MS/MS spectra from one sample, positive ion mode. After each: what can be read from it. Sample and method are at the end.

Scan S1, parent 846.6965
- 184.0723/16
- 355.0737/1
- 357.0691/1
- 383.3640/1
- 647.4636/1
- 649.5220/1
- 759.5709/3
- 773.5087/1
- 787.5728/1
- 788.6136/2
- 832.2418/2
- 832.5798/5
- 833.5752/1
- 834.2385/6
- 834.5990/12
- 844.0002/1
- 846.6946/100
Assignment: Level 3: PC 40:0 | C48H96NO8P | [M+H]+. Sum composition; the individual chains are not resolved. It comes off at 9.1 min.

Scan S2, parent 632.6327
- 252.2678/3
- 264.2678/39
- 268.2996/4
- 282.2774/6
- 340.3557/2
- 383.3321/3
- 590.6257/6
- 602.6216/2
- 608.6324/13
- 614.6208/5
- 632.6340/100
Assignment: Main product ions: 614.6208 C42H80NO+, 590.6257 C40H80NO+, 282.2774 C18H36NO+, 268.2996 C18H38N+, 264.2678 C18H34N+, 252.2678 C17H34N+. Composition C42H82NO2+; not identified further. It comes off at 9.0 min.

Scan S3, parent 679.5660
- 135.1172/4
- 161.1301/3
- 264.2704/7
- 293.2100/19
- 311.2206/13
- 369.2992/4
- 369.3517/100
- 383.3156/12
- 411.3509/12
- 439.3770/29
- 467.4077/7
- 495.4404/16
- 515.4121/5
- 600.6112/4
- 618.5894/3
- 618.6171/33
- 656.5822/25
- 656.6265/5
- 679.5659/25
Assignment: Fragment formulas: 495.4404 C31H59O4+, 439.3770 C27H51O4+, 369.3517 C27H45+, 293.2100 C18H29O3+. Composition C45H75O4+; not identified further. It comes off at 8.8 min.

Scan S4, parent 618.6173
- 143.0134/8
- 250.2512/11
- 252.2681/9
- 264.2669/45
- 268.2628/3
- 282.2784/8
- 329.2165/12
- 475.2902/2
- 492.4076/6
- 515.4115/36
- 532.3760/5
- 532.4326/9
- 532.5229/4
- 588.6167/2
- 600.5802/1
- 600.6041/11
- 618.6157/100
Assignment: Composition C41H80NO2+; not identified further. It comes off at 8.8 min.

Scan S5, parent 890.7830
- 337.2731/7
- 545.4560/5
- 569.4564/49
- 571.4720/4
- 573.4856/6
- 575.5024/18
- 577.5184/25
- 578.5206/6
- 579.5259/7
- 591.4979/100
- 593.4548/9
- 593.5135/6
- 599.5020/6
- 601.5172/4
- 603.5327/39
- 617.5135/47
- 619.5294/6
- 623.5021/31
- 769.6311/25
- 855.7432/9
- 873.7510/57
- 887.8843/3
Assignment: C55H104NO7+; most likely C55H100O7 as [M+NH4]+. No structure assigned. It comes off at 9.7 min.

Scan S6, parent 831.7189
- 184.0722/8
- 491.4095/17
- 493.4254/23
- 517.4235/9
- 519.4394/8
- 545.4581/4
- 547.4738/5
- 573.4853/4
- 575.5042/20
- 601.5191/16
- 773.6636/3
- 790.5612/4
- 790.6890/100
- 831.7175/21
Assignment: Composition C51H95N2O6+; not identified further. This ion alone may not settle the call. It comes off at 9.7 min.

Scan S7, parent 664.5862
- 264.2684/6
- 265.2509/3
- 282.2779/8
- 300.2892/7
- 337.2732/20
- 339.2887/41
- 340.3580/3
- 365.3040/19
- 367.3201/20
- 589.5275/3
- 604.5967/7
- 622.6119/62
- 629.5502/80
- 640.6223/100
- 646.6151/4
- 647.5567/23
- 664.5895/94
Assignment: [M+NH4]+ of DG 38:3, C41H74O5 (rule-based lipid annotation). Sum composition; the individual chains are not resolved. It comes off at 8.2 min.

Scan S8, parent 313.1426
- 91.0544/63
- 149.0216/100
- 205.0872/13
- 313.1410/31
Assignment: Benzyl butyl phthalate, CCCCOC(=O)c1ccccc1C(=O)OCc1ccccc1 or a close isomer (C19H20O4, [M+H]+). It comes off at 8.8 min.
Ranked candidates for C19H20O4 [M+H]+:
  Benzyl butyl phthalate, CCCCOC(=O)c1ccccc1C(=O)OCc1ccccc1, p=91%
  other, p=9%

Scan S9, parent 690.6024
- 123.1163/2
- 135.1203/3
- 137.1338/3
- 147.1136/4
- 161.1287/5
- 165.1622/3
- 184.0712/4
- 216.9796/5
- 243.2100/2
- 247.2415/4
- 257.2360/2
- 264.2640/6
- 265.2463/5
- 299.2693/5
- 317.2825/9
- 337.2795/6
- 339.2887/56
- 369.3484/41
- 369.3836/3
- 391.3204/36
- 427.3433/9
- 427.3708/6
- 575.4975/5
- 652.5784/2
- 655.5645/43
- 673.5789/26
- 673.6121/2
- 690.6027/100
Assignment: Fragments are those of a diacylglycerol. Mass fits DG 18:1_22:3, C43H76O5, as [M+NH4]+. Chain lengths come from the fragments; sn-positions and double-bond positions are open. It comes off at 8.4 min.

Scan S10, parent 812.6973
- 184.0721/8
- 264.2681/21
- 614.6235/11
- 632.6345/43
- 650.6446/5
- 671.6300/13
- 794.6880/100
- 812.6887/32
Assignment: Composition C48H94NO8+; not identified further. It comes off at 8.5 min.

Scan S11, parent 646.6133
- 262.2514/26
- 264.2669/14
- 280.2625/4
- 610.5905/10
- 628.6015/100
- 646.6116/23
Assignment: Composition C42H80NO3+; not identified further. It comes off at 8.2 min.

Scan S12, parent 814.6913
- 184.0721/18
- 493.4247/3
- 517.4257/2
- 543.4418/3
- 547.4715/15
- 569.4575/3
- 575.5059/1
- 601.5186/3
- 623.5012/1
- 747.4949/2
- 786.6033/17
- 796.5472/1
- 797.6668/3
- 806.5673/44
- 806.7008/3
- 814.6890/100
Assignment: Fragments: 601.5186 C39H69O4+, 547.4715 C35H63O4+, 543.4418 C35H59O4+, 493.4247 C31H57O4+. Lipid: TG 48:5 (C51H88O6, [M+NH4]+). It comes off at 9.6 min.

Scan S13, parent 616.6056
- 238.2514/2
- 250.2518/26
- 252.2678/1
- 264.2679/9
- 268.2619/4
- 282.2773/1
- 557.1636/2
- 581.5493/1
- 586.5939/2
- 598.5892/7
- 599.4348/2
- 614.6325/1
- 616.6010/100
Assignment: Composition C41H78NO2+; not identified further. It comes off at 8.3 min.

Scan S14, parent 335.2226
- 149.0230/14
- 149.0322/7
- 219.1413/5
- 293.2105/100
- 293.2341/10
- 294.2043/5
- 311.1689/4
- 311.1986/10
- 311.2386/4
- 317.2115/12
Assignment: Composition C20H31O4+; not identified further. It comes off at 8.9 min.

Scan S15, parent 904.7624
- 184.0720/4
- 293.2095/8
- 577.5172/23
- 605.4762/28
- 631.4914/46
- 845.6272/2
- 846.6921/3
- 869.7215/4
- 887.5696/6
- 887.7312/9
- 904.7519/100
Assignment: Tentative: TG 52:4;O2 (C55H98O8, [M+NH4]+). Sum composition; the individual chains are not resolved. It comes off at 9.1 min.

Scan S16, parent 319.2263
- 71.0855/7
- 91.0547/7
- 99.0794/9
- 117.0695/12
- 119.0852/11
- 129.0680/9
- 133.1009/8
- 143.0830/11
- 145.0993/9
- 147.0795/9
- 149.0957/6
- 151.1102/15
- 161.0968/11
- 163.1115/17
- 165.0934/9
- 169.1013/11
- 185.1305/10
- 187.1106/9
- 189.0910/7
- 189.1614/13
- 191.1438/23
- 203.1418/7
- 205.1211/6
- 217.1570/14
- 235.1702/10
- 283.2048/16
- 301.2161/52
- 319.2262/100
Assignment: Composition C20H31O3+; not identified further. It comes off at 9.5 min.

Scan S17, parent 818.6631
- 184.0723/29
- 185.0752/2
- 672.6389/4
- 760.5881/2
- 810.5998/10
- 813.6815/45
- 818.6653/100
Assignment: Lipid: PC 38:0 (C46H92NO8P, [M+H]+). Only the total of carbons and double bonds is known. It comes off at 8.6 min.

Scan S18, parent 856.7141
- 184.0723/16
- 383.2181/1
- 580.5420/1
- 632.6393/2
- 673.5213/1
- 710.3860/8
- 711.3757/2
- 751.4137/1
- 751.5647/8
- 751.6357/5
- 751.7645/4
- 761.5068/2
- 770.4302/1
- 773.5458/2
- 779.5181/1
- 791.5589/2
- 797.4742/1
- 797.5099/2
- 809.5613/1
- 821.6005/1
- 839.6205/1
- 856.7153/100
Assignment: [M+H]+ of PC O-42:2, C50H98NO7P (rule-based lipid annotation). Only the total of carbons and double bonds is known. It comes off at 9.0 min.

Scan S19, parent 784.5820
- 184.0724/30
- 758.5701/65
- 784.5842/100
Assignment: C44H83NO8P+; most likely C44H82NO8P as [M+H]+. No structure assigned. It comes off at 9.6 min.

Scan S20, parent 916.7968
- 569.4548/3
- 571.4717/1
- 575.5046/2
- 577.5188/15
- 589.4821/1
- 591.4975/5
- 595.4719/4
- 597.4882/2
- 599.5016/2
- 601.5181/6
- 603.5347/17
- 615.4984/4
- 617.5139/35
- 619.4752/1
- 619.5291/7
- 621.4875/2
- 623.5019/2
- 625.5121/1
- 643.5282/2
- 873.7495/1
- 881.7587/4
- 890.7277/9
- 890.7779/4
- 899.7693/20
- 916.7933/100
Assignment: C57H106NO7+; most likely C57H102O7 as [M+NH4]+. No structure assigned. Class: Glycerolipids. It comes off at 9.7 min.

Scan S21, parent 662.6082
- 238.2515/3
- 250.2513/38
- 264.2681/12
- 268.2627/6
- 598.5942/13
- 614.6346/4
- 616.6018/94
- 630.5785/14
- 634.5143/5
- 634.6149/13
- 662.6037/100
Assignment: Composition C40H81NNaO4+; not identified further. This ion alone may not settle the call. It comes off at 8.3 min.

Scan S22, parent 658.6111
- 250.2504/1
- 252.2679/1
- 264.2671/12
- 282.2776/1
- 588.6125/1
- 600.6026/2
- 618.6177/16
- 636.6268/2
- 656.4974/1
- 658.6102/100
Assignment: C41H81NNaO3+; most likely C41H81NO3 as [M+Na]+. No structure assigned. It comes off at 8.7 min.

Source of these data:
Organism: Mus musculus
Sample: time: 10 months; treatment: maternal control diet plus BPA; material: plasma
Dataset: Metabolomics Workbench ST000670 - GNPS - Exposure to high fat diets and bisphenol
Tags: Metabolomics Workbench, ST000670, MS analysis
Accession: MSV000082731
